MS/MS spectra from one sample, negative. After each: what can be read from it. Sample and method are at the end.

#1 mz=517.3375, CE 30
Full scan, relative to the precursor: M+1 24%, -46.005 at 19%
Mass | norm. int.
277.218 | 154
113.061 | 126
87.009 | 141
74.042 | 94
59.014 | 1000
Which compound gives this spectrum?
Precursor ion composition C27H49O9-; no structure assigned. Observed at 3.8 min.

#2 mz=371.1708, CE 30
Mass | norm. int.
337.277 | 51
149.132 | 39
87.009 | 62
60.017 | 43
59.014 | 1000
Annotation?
Composition C18H27O8-; not identified further. (p = 0.99). Observed at 3.8 min.

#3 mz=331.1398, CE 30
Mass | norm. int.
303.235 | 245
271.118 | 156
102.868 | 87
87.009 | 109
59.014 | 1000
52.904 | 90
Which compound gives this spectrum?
Composition C15H23O8-; not identified further. (p = 0.99). Observed at 3.8 min.

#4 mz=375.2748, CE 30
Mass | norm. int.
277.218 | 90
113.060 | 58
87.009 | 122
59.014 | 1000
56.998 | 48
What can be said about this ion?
Main product ions: 113.060 C6H9O2-, 87.009 C3H3O3-, 59.014 C2H3O2-, 56.998 C2HO2-. Composition C20H39O6-; not identified further. (p = 0.98). Observed at 3.8 min.

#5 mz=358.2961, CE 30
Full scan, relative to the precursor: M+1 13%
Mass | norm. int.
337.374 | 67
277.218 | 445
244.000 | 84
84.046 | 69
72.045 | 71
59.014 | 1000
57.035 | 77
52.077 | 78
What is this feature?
Fragments: 277.218 C18H29O2-, 59.014 C2H3O2-, 57.035 C3H5O-. Composition C20H40NO4-; not identified further. (p = 0.97). Observed at 3.8 min.

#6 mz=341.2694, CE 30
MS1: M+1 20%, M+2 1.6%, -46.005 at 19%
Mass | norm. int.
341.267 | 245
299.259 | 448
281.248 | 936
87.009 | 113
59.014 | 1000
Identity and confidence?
Composition C20H37O4-; not identified further. Class: Fatty Acyls. (p = 1.00). Observed at 3.8 min.

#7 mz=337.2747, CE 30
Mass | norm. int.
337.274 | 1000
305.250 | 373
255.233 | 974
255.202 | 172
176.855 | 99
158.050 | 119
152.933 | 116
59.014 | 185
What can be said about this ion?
Likely formula C21H38O3 ([M-H]-, ion C21H37O3-). (p = 0.97). Observed at 3.9 min.

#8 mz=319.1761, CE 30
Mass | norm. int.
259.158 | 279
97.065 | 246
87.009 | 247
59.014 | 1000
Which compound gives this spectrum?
Assigned ions: 97.065 C6H9O-, 87.009 C3H3O3-, 59.014 C2H3O2-. Composition C15H27O7-; not identified further. (p = 0.98). Observed at 3.9 min.

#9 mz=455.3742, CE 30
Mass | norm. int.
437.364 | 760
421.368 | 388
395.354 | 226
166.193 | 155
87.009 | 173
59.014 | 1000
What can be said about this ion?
Main product ions: 437.364 C27H49O4-, 395.354 C25H47O3-, 59.014 C2H3O2-. Composition C27H51O5-; not identified further. (p = 0.97). Observed at 3.9 min.

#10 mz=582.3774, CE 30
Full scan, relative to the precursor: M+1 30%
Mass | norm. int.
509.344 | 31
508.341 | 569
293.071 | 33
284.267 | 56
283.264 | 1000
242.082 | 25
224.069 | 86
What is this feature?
Lipid LPC 18:0 (C26H54NO7P, [M+CH3COO]-), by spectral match. Compound class: lysophosphatidylcholine. Observed at 4.0 min.

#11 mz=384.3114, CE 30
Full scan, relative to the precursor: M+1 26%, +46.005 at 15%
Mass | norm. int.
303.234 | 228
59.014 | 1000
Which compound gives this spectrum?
Assigned ions: 303.234 C20H31O2-, 59.014 C2H3O2-. Best ion formula, uncertain: C22H42NO4-. (p = 0.90). Observed at 4.0 min.

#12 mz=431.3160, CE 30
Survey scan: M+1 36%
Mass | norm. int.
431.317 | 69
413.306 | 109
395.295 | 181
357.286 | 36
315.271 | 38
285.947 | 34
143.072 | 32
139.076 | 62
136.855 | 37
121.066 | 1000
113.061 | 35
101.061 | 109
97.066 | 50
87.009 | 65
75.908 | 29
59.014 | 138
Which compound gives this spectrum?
Peaks explained: 395.295 C27H39O2-, 121.066 C8H9O-, 59.014 C2H3O2-. Likely formula C27H44O4 ([M-H]-, ion C27H43O4-). Class: Steroids and steroid derivatives. (p = 0.96). Observed at 4.0 min.
Possible structures for C27H44O4 [M-H]- (probability): CC(C)CC=CC(C)C1CCC2C3CC(O)C4(O)CC(O)CC(=O)C4(C)C3CCC12C 10% | C=C1C(=CC=C2CCCC3(C)C2CCC3C(C)CCC(O)C(C)C)CC(O)(O)CC1O 7% | C=C1C(=CC=C2CC(O)CC3(C)C2CCC3C(C)CCCC(C)(C)O)CC(O)CC1O 5% | other 78%

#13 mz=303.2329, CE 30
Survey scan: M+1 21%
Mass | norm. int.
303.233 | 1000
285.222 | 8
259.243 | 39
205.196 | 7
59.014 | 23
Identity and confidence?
Likely formula C20H32O2 ([M-H]-, ion C20H31O2-). Class: Fatty Acyls. (p = 0.97). Observed at 4.0 min.

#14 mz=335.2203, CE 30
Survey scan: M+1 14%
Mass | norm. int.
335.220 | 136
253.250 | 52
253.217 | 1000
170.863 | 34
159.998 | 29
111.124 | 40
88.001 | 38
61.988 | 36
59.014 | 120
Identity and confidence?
Composition C18H32NaO4-; not identified further. This ion alone may not settle the call. (p = 0.93). Observed at 4.0 min.

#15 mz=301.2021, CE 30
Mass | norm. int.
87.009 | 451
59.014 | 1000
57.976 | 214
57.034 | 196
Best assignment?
Composition C16H29O5-; not identified further. (p = 0.90). Observed at 4.0 min.

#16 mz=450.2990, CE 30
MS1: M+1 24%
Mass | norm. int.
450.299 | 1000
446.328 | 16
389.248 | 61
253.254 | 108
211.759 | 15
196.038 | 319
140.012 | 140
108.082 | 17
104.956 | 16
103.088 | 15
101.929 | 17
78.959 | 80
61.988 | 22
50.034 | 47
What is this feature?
Composition C22H45NO6P-; not identified further. Class: Glycerophospholipids. (p = 1.00). Observed at 4.0 min.

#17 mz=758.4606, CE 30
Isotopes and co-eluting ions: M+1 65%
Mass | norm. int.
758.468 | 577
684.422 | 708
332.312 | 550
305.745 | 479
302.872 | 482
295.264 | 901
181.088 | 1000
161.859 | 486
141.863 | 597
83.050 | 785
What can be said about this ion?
Not annotated. Observed at 4.1 min.

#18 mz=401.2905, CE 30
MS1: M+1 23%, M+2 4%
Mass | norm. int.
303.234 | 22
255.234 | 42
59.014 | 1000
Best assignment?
Composition C22H41O6-; not identified further. (p = 0.99). Observed at 4.1 min.

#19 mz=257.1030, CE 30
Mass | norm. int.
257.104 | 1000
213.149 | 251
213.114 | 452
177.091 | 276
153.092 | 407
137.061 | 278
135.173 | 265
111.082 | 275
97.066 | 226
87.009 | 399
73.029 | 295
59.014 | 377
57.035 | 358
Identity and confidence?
Composition C12H17O6-; not identified further. (p = 0.99). Observed at 4.1 min.

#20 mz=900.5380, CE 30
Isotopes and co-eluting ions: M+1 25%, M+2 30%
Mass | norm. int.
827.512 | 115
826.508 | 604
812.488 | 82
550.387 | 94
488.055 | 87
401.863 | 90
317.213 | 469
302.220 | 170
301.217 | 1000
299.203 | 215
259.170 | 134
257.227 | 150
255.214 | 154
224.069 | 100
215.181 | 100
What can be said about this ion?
Assigned ions: 301.217 C20H29O2-, 259.170 C17H23O2-, 257.227 C19H29-. Lipid PC 40:10;O (C48H76NO9P, [M+CH3COO]-); chains and positions are not fixed. (p = 0.92). Observed at 4.2 min.

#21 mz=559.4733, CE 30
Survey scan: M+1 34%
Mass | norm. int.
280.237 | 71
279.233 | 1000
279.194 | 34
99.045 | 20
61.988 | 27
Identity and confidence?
Composition C36H63O4-; not identified further. (p = 0.99). Observed at 4.2 min.

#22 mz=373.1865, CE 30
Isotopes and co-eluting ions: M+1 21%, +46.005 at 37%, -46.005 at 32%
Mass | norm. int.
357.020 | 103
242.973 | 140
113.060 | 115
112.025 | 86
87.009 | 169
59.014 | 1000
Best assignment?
Composition C18H29O8-; not identified further. (p = 0.98). Observed at 4.3 min.

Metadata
Species: Caenorhabditis elegans
Instrument: Thermo Orbitrap ID-X Tribrid
Study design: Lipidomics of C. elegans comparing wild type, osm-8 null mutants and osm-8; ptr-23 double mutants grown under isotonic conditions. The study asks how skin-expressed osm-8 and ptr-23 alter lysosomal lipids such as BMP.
Sample metadata: medium: NGM plates with OP50, 51 mM NaCl; genotype: wild type; material: whole worms (day 1 adults); method: negative mode lipidomics, C18; time: day 1 adult
Project: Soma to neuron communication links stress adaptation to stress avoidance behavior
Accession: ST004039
